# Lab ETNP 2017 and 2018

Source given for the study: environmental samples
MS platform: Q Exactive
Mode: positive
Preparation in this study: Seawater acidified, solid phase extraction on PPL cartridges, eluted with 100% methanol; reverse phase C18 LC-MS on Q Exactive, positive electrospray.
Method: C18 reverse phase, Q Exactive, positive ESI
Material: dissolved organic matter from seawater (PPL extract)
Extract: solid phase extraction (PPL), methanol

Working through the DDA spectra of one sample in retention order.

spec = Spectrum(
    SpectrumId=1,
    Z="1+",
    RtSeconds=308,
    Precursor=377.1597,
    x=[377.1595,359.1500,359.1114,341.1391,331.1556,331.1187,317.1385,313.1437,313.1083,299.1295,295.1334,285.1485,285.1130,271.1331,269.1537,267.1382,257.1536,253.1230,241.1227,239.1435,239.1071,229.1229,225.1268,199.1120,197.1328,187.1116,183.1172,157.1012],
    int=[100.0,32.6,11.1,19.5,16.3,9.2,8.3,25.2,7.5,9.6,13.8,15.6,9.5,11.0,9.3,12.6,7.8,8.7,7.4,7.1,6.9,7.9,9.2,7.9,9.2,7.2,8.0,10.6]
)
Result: The ion is C20H25O7+. Estimated probability 1.00.
Peaks: 157.1012 C12H13+; 183.1172 C14H15+; 187.1116 C13H15O+; 197.1328 C15H17+; 199.1120 C14H15O+; 225.1268 C16H17O+; 229.1229 C15H17O2+; 239.1071 C16H15O2+; 239.1435 C17H19O+; 241.1227 C16H17O2+; 253.1230 C17H17O2+; 257.1536 C17H21O2+; 267.1382 C18H19O2+; 269.1537 C18H21O2+; 271.1331 C17H19O3+; 285.1130 C17H17O4+ loss of C3H8O3; 285.1485 C18H21O3+ loss of C2H4O4; 295.1334 C19H19O3+ loss of CH6O4; 313.1437 C19H21O4+ loss of CH2O2 + H2O; 317.1385 C18H21O5+ loss of C2H4O2; 331.1187 C18H19O6+ loss of C2H6O; 341.1391 C20H21O5+ loss of 2 H2O; 359.1500 C20H23O6+ loss of H2O; 377.1595 C20H25O7+ precursor

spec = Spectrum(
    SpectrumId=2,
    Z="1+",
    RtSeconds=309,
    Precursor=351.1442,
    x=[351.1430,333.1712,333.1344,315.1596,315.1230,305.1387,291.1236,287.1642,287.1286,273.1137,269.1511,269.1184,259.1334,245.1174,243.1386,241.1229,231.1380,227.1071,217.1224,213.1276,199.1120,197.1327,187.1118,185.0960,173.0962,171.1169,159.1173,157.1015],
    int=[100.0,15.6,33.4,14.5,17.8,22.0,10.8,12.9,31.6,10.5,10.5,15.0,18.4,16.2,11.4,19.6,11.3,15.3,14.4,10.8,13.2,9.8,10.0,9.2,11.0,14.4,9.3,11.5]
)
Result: The ion is C18H23O7+. Estimated probability 1.00.
Peaks: 157.1015 C12H13+; 159.1173 C12H15+; 171.1169 C13H15+; 173.0962 C12H13O+; 185.0960 C13H13O+; 187.1118 C13H15O+; 197.1327 C15H17+; 199.1120 C14H15O+; 213.1276 C15H17O+; 217.1224 C14H17O2+; 227.1071 C15H15O2+; 231.1380 C15H19O2+; 241.1229 C16H17O2+; 243.1386 C16H19O2+; 245.1174 C15H17O3+; 259.1334 C16H19O3+ loss of C2H4O4; 269.1184 C17H17O3+ loss of CH6O4; 287.1286 C17H19O4+ loss of CH2O2 + H2O; 291.1236 C16H19O5+ loss of C2H4O2; 305.1387 C17H21O5+ loss of CH2O2; 315.1230 C18H19O5+ loss of 2 H2O; 333.1344 C18H21O6+ loss of H2O; 351.1430 C18H23O7+ precursor

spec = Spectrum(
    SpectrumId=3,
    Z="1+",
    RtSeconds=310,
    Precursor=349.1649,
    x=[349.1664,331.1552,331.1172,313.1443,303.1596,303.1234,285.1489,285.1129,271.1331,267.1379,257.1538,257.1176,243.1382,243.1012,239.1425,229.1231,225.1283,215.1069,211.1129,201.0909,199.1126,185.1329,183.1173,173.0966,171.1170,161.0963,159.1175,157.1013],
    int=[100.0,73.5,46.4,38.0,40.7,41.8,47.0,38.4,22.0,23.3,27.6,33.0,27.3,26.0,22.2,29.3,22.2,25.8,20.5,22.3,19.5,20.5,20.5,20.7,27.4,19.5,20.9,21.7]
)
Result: Likely formula C19H24O6 ([M+H]+, ion C19H25O6+). Estimated probability 0.91.
Peaks: 157.1013 C12H13+; 159.1175 C12H15+; 161.0963 C11H13O+; 171.1170 C13H15+; 173.0966 C12H13O+; 183.1173 C14H15+; 185.1329 C14H17+; 199.1126 C14H15O+; 201.0909 C13H13O2+; 211.1129 C15H15O+; 215.1069 C14H15O2+; 225.1283 C16H17O+; 229.1231 C15H17O2+; 239.1425 C17H19O+; 243.1012 C15H15O3+; 243.1382 C16H19O2+; 257.1176 C16H17O3+ loss of C3H8O3; 257.1538 C17H21O2+ loss of C2H4O4; 267.1379 C18H19O2+ loss of CH6O4; 271.1331 C17H19O3+ loss of C2H6O3; 285.1129 C17H17O4+ loss of C2H8O2; 285.1489 C18H21O3+ loss of CH2O2 + H2O; 303.1234 C17H19O5+ loss of C2H6O; 303.1596 C18H23O4+ loss of CH2O2; 313.1443 C19H21O4+ loss of 2 H2O; 331.1552 C19H23O5+ loss of H2O; 349.1664 C19H25O6+ precursor

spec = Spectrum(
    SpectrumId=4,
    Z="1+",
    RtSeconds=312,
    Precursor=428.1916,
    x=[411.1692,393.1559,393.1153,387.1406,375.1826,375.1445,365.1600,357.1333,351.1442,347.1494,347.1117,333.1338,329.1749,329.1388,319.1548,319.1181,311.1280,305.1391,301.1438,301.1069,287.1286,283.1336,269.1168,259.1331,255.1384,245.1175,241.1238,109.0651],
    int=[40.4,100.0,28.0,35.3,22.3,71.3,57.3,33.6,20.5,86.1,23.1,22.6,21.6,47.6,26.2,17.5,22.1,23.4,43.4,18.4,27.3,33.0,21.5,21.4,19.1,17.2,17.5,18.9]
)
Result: Likely formula C20H26O9 ([M+NH4]+, ion C20H30NO9+). Estimated probability 0.97.
Peaks: 109.0651 C7H9O+; 245.1175 C15H17O3+; 255.1384 C17H19O2+; 259.1331 C16H19O3+; 269.1168 C17H17O3+; 283.1336 C18H19O3+; 287.1286 C17H19O4+; 301.1069 C17H17O5+; 301.1438 C18H21O4+; 305.1391 C17H21O5+; 311.1280 C19H19O4+; 319.1181 C17H19O6+; 319.1548 C18H23O5+; 329.1388 C19H21O5+ loss of CH9NO4; 333.1338 C18H21O6+ loss of C2H9NO3; 347.1494 C19H23O6+ loss of CH7NO3; 351.1442 C18H23O7+ loss of C2H7NO2; 357.1333 C20H21O6+ loss of H9NO3; 365.1600 C19H25O7+ loss of CH5NO2; 375.1445 C20H23O7+ loss of 2 H2O + NH3; 393.1559 C20H25O8+ loss of H2O + NH3

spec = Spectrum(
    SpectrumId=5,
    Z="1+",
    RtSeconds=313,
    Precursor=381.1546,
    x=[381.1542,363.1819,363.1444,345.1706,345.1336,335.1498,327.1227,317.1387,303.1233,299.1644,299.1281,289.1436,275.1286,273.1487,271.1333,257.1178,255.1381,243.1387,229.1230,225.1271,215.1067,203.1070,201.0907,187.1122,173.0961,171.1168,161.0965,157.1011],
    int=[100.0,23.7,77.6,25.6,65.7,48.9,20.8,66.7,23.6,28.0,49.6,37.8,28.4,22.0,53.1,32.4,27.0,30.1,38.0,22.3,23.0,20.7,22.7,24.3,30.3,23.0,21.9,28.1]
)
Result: The ion is C19H25O8+. Estimated probability 1.00.
Peaks: 157.1011 C12H13+; 161.0965 C11H13O+; 171.1168 C13H15+; 173.0961 C12H13O+; 187.1122 C13H15O+; 201.0907 C13H13O2+; 203.1070 C13H15O2+; 215.1067 C14H15O2+; 225.1271 C16H17O+; 229.1230 C15H17O2+; 243.1387 C16H19O2+; 255.1381 C17H19O2+; 257.1178 C16H17O3+; 271.1333 C17H19O3+; 273.1487 C17H21O3+; 275.1286 C16H19O4+; 289.1436 C17H21O4+ loss of C2H4O4; 299.1281 C18H19O4+ loss of CH6O4; 303.1233 C17H19O5+ loss of C2H6O3; 317.1387 C18H21O5+ loss of CH2O2 + H2O; 327.1227 C19H19O5+ loss of 3 H2O; 335.1498 C18H23O6+ loss of CH2O2; 345.1336 C19H21O6+ loss of 2 H2O; 363.1444 C19H23O7+ loss of H2O; 381.1542 C19H25O8+ precursor

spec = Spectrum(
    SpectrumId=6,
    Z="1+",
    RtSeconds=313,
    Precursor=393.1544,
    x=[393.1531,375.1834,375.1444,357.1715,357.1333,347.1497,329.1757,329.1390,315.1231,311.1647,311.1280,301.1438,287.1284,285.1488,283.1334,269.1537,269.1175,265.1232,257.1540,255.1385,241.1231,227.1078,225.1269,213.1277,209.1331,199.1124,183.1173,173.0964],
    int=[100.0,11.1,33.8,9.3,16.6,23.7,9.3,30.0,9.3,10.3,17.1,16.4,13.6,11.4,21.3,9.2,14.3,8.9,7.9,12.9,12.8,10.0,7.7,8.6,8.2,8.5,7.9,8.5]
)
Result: The ion is C20H25O8+. Estimated probability 1.00.
Peaks: 173.0964 C12H13O+; 183.1173 C14H15+; 199.1124 C14H15O+; 209.1331 C16H17+; 213.1277 C15H17O+; 225.1269 C16H17O+; 227.1078 C15H15O2+; 241.1231 C16H17O2+; 255.1385 C17H19O2+; 257.1540 C17H21O2+; 265.1232 C18H17O2+; 269.1175 C17H17O3+; 269.1537 C18H21O2+; 283.1334 C18H19O3+; 285.1488 C18H21O3+; 287.1284 C17H19O4+; 301.1438 C18H21O4+ loss of C2H4O4; 311.1280 C19H19O4+ loss of CH6O4; 315.1231 C18H19O5+ loss of C2H6O3; 329.1390 C19H21O5+ loss of CH2O2 + H2O; 347.1497 C19H23O6+ loss of CH2O2; 357.1333 C20H21O6+ loss of 2 H2O; 375.1444 C20H23O7+ loss of H2O; 393.1531 C20H25O8+ precursor

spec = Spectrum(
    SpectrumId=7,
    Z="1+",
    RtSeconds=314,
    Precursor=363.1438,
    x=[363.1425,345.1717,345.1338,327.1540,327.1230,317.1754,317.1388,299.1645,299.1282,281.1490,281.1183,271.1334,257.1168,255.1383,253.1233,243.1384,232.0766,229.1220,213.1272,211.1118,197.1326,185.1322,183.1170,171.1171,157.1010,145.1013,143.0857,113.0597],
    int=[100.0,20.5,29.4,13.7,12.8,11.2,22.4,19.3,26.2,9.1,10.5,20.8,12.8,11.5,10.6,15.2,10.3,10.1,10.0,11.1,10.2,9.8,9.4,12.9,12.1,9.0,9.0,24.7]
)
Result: The ion is C19H23O7+. Possibly formed in the source. Estimated probability 1.00.
Peaks: 113.0597 C6H9O2+; 143.0857 C11H11+; 145.1013 C11H13+; 157.1010 C12H13+; 171.1171 C13H15+; 183.1170 C14H15+; 185.1322 C14H17+; 197.1326 C15H17+; 211.1118 C15H15O+; 213.1272 C15H17O+; 229.1220 C15H17O2+; 243.1384 C16H19O2+; 253.1233 C17H17O2+; 255.1383 C17H19O2+; 257.1168 C16H17O3+; 271.1334 C17H19O3+ loss of C2H4O4; 281.1183 C18H17O3+ loss of CH6O4; 299.1282 C18H19O4+ loss of CH2O2 + H2O; 317.1388 C18H21O5+ loss of CH2O2; 327.1230 C19H19O5+ loss of 2 H2O; 345.1338 C19H21O6+ loss of H2O; 363.1425 C19H23O7+ precursor

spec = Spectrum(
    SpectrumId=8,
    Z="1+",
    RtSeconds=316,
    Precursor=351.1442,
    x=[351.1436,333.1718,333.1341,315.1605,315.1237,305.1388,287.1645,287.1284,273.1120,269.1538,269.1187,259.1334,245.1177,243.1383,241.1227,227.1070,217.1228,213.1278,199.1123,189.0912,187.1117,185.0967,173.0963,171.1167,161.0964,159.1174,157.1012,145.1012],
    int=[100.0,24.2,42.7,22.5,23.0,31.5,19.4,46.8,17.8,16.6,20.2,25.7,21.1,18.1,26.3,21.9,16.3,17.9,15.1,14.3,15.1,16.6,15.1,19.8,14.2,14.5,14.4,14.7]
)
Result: The ion is C18H23O7+. Estimated probability 1.00.
Peaks: 145.1012 C11H13+; 157.1012 C12H13+; 159.1174 C12H15+; 161.0964 C11H13O+; 171.1167 C13H15+; 173.0963 C12H13O+; 185.0967 C13H13O+; 187.1117 C13H15O+; 189.0912 C12H13O2+; 199.1123 C14H15O+; 213.1278 C15H17O+; 217.1228 C14H17O2+; 227.1070 C15H15O2+; 241.1227 C16H17O2+; 243.1383 C16H19O2+; 245.1177 C15H17O3+; 259.1334 C16H19O3+ loss of C2H4O4; 273.1120 C16H17O4+ loss of C2H6O3; 287.1284 C17H19O4+ loss of CH2O2 + H2O; 305.1388 C17H21O5+ loss of CH2O2; 315.1237 C18H19O5+ loss of 2 H2O; 333.1341 C18H21O6+ loss of H2O; 351.1436 C18H23O7+ precursor
